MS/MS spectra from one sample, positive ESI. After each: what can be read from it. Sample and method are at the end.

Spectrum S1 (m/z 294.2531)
81.071 4 C6H9+
95.060 100 C5H7N2+
96.065 5
112.087 74 C5H10N3+
113.092 4
276.247 5
277.221 4
294.253 67 C17H32N3O+ precursor
Likely formula C17H31N3O ([M+H]+, ion C17H32N3O+). Likely class: Fatty Acyls. RT 4.3 min.

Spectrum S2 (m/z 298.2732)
55.055 10 C4H7+
56.050 14 C3H6N+
57.071 5 C4H9+
67.055 13 C5H7+
69.070 14 C5H9+
79.055 5 C6H7+
81.070 17 C6H9+
82.066 5 C5H8N+
83.086 12 C6H11+
93.070 8 C7H9+
95.085 16 C7H11+
97.101 7 C7H13+
107.087 5
109.101 9 C8H13+
121.101 9 C9H13+
133.103 4
135.118 4
145.102 7
250.253 14 C17H32N+
262.253 9 C18H32N+
280.263 100 C18H34NO+
281.266 30
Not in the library, but it fragments like SPB 17:1;O2 offset by +12.0000 = +C. (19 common, 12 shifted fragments) That gives C18H35NO2 ([M+H]+). The link is tentative. RT 4.7 min.

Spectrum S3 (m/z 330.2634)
60.081 12 C3H10N+
85.029 100 C4H5O2+
86.033 4
169.161 4
271.190 8 C15H27O4+
330.264 45 C18H36NO4+ precursor
CAR 11:0, C18H35NO4, [M+H]+; acylcarnitine by its class-specific fragments. RT 4.4 min.

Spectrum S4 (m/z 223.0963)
149.024 100 C8H5O3+
150.027 11
155.975 9
177.055 22 C10H9O3+
177.957 6
200.973 6
[M+H]+ of C12H14O4: Diethyl phthalate, CCOC(=O)c1ccccc1C(=O)OCC. Likely class: Benzene and substituted derivatives. RT 4.5 min.
Structure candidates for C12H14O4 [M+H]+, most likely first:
- 92% Diethyl phthalate, CCOC(=O)c1ccccc1C(=O)OCC
- 8% something else

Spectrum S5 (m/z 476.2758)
55.055 5 C4H7+
57.034 5 C3H5O+
62.060 45 C2H8NO+
67.055 18 C5H7+
69.034 4 C4H5O+
69.070 7 C5H9+
79.054 8 C6H7+
81.070 22 C6H9+
83.086 4 C6H11+
91.055 8 C7H7+
93.070 15 C7H9+
95.086 19 C7H11+
98.985 5 H4O4P+
104.108 5
105.071 6 C8H9+
107.086 16 C8H11+
109.101 9 C8H13+
119.086 84 C9H11+
120.089 11
121.101 12 C9H13+
129.056 5
131.087 5
133.102 7 C10H13+
135.081 22 C9H11O+
135.119 6
147.119 4
155.012 4
173.024 4
198.056 5 C12H8NO2+
243.214 4
261.225 6
304.263 11 C20H34NO+
335.221 5 C20H31O4+
335.258 100 C21H35O3+
336.261 28
458.277 5
[M+H]+ of LPE 18:3, C23H42NO7P (rule-based lipid annotation). RT 4.9 min.

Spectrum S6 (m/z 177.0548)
58.066 9
91.054 5 C7H7+
119.049 20 C8H7O+
149.023 100 C8H5O3+
150.027 11
Composition C10H9O3+; not identified further. May be an in-source fragment. RT 4.5 min.

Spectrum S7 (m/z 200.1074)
106.065 7 C7H8N+
107.074 2 C7H9N+•
108.044 9 C6H6NO+
109.052 20 C6H7NO+•
110.056 1
185.083 1
200.107 100 C13H14NO+ precursor
Likely formula C13H13NO ([M+H]+, ion C13H14NO+). Likely class: Benzene and substituted derivatives. RT 4.4 min.

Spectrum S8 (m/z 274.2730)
57.071 3 C4H9+
69.071 1 C5H9+
70.066 2
71.086 1 C5H11+
81.071 2 C6H9+
88.076 11
93.071 1 C7H9+
95.087 4 C7H11+
102.092 2
106.088 7
119.087 1
121.102 1 C9H13+
133.102 2
135.118 1 C10H15+
147.118 1
149.134 1
229.930 1
232.933 1
256.267 6
257.269 1
259.211 1
274.274 100 C16H36NO2+ precursor
Composition C16H36NO2+; not identified further. Likely class: Fatty Acyls. RT 4.8 min.

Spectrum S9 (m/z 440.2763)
60.081 5 C3H10N+
86.097 17 C5H12N+
104.107 94 C5H14NO+
105.110 6
125.000 5 C2H6O4P+
184.074 100 C5H15NO4P+
185.077 6
257.211 4 C15H29O3+
422.267 5 C20H41NO6P+
440.278 13 C20H43NO7P+ precursor
LPC 12:0, C20H42NO7P, [M+H]+; lysophosphatidylcholine by its class-specific fragments. RT 4.4 min.

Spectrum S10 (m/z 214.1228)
88.077 1 C4H10NO+
95.086 1 C7H11+
108.044 10 C6H6NO+
109.052 16 C6H7NO+•
110.057 1
120.081 5 C8H10N+
121.089 3 C8H11N+•
199.100 2 C13H13NO+•
214.123 100 C14H16NO+ precursor
Likely formula C14H15NO ([M+H]+, ion C14H16NO+). Likely class: Benzene and substituted derivatives. RT 4.6 min.
Structure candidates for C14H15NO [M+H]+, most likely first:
- 12% 4-(2,6-dimethylanilino)phenol, Cc1cccc(C)c1Nc1ccc(O)cc1
- 7% 4-(3,5-dimethylanilino)phenol, Cc1cc(C)cc(Nc2ccc(O)cc2)c1
- 4% 4-(3,4-dimethylanilino)phenol, Cc1ccc(Nc2ccc(O)cc2)cc1C
- 77% something else

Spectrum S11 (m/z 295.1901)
57.070 44 C4H9+
67.055 21 C5H7+
69.070 17 C5H9+
71.086 20 C5H11+
81.070 36 C6H9+
83.086 21 C6H11+
85.028 95 C4H5O2+
93.070 16 C7H9+
95.086 35 C7H11+
97.102 13 C7H13+
99.081 12 C6H11O+
101.023 49 C4H5O3+
107.086 19 C8H11+
109.101 18 C8H13+
113.096 13 C7H13O+
119.086 13 C9H11+
121.101 25 C9H13+
123.117 11 C9H15+
133.065 83 C9H9O+
133.103 19
134.070 11
135.083 12
135.117 15 C10H15+
139.112 27 C9H15O+
147.117 15 C11H15+
161.096 14 C11H13O+
165.055 12 C9H9O3+
175.115 30
193.123 28 C12H17O2+
203.110 14
221.117 100 C13H17O3+
222.120 17
239.132 24
261.221 11
277.220 15
279.231 30
Composition C17H27O4+; not identified further. RT 4.9 min.

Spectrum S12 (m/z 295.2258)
55.055 13 C4H7+
57.070 30 C4H9+
67.055 28 C5H7+
69.071 20 C5H9+
71.087 17 C5H11+
79.055 7 C6H7+
81.070 43 C6H9+
83.086 18 C6H11+
85.065 25 C5H9O+
93.071 22 C7H9+
95.086 44 C7H11+
97.102 8 C7H13+
105.071 7 C8H9+
107.087 19 C8H11+
109.101 27 C8H13+
119.086 8 C9H11+
121.101 30 C9H13+
123.081 9 C8H11O+
123.118 15
133.065 100 C9H9O+
133.102 6 C10H13+
135.117 29 C10H15+
137.096 32 C9H13O+
147.118 6
149.134 12 C11H17+
151.113 8
159.119 8
161.134 7
173.134 6
232.932 18
243.216 6
250.943 21
259.208 7
277.216 32 C18H29O2+
278.222 7
279.234 7
Composition C18H31O3+; not identified further. RT 4.8 min.

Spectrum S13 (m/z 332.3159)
57.071 2 C4H9+
70.065 4 C4H8N+
71.086 2 C5H11+
88.076 11 C4H10NO+
98.985 2
102.091 6 C5H12NO+
270.279 44 C17H36NO+
271.283 10
314.305 4 C19H40NO2+
332.316 100 C19H42NO3+ precursor
Composition C19H42NO3+; not identified further. Likely class: Organonitrogen compounds. RT 4.7 min.

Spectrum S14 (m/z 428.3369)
60.081 12 C3H10N+
81.071 4 C6H9+
85.029 100 C4H5O2+
86.032 5
95.087 5 C7H11+
103.040 4 C4H7O3+
109.103 4 C8H13+
144.104 6
145.052 9
428.338 64 C24H46NO5+ precursor
Lipid: CAR 17:1;O (C24H45NO5, [M+H]+). RT 5.0 min.

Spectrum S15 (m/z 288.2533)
55.055 6 C4H7+
57.070 17 C4H9+
59.050 5 C3H7O+
67.055 5 C5H7+
69.070 9 C5H9+
70.066 12 C4H8N+
71.086 8 C5H11+
81.070 8 C6H9+
83.086 12 C6H11+
85.101 6 C6H13+
87.027 5
88.076 53 C4H10NO+
93.070 6 C7H9+
95.086 45 C7H11+
97.065 8 C6H9O+
97.102 5 C7H13+
106.086 100 C4H12NO2+
107.087 9
109.101 26 C8H13+
121.101 9 C9H13+
125.097 6 C8H13O+
135.117 42 C10H15+
136.122 5
153.128 18 C10H17O+
184.207 10 C12H26N+
191.180 9 C14H23+
209.193 5
227.201 17 C14H27O2+
242.197 6
270.283 8
271.172 8
Composition C16H34NO3+; not identified further. RT 4.9 min.
Structure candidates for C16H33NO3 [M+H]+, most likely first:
- 12% Lauryl diethanolamide, CCCCCCCCCCCC(=O)N(CCO)CCO
- 3% N-(1,3-dihydroxy-2-methylpropan-2-yl)dodecanamide, CCCCCCCCCCCC(=O)NC(C)(CO)CO
- 85% something else

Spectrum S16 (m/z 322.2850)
95.060 100 C5H7N2+
96.064 6
112.087 77 C5H10N3+
113.090 4
322.285 65 C19H36N3O+ precursor
Likely formula C19H35N3O ([M+H]+, ion C19H36N3O+). Likely class: Fatty Acyls. RT 4.8 min.
Structure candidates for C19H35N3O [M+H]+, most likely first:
- 17% histamine-C14:0, CCCCCCCCCCCCCC(=O)NCCc1ncc[nH]1
- 83% something else

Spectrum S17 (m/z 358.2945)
60.081 8 C3H10N+
85.029 100 C4H5O2+
86.033 7
299.221 7 C17H31O4+
358.295 42 C20H40NO4+ precursor
Lipid: CAR 13:0 (C20H39NO4, [M+H]+). The spectrum gives chain length, not branching or attachment site. RT 4.8 min.

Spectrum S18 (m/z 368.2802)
60.081 11 C3H10N+
81.070 5 C6H9+
85.029 100 C4H5O2+
86.032 5
95.086 5 C7H11+
109.101 6 C8H13+
309.205 5 C18H29O4+
368.280 34 C21H38NO4+ precursor
Fragments are those of a acylcarnitine. Mass fits CAR 14:2, C21H37NO4, as [M+H]+. Double-bond position and branching are not determined. RT 4.7 min.

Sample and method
Species: Mus musculus
Mass spectrometer: Q-Exactive
Preparation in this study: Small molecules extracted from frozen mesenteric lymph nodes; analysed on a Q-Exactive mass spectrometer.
Genotype: LDLR knockout
Material: mesenteric lymph node
Treatment: IHH exposure in chamber
Medium: high-fat diet
Latitude and longitude as deposited: 32.84 N, 117.26 W
Time: 6 weeks
Title: Mouse Mesenteric Lymph Node Metabolites
Accession: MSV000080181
